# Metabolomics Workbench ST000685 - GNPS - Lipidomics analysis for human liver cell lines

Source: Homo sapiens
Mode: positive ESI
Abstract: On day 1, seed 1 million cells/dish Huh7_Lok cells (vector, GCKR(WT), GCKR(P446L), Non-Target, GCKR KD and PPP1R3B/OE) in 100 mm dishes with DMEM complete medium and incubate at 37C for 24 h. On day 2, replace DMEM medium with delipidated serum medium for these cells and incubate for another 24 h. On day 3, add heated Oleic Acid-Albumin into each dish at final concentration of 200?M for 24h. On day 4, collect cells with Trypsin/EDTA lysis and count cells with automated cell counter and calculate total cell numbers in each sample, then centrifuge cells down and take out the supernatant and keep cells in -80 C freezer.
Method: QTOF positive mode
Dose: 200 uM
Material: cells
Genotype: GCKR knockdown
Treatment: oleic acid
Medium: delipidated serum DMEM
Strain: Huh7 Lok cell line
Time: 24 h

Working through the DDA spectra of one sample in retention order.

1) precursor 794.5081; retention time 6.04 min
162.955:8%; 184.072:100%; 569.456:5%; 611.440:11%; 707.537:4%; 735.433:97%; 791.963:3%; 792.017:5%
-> Unknown.

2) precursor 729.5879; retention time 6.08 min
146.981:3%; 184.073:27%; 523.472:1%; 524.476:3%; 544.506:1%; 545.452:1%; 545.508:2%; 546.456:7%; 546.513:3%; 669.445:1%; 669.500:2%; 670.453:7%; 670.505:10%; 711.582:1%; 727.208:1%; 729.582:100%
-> No confident match or formula.

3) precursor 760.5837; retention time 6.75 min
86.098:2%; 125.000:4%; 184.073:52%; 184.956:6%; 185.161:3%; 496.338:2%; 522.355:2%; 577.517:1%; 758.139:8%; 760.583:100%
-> phosphatidylcholine; PC 34:1; C42H82NO8P; [M+H]+.
Peaks:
- 760.583 = C42H83NO8P+ precursor
- 184.073 = C5H15NO4P+
- 125.000 = C2H6O4P+

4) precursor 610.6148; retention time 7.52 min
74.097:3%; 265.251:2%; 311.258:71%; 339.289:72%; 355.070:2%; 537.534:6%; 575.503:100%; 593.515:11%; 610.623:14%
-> No confident match or formula.

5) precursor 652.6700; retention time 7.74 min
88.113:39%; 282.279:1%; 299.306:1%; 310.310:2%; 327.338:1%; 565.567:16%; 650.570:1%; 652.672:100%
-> Unknown.

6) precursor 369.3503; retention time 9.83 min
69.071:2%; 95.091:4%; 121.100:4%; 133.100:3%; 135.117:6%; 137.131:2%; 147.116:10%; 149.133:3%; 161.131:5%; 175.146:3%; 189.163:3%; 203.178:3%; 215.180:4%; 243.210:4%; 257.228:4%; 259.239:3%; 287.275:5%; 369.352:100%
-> Composition C27H45+; not identified further. Likely class: Steroids and steroid derivatives.
Peaks:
- 369.352 = C27H45+ precursor
- 243.210 = C18H27+
- 215.180 = C16H23+
- 203.178 = C15H23+
- 189.163 = C14H21+
- 161.131 = C12H17+
- 149.133 = C11H17+
- 147.116 = C11H15+
- 135.117 = C10H15+
- 133.100 = C10H13+
- 121.100 = C9H13+
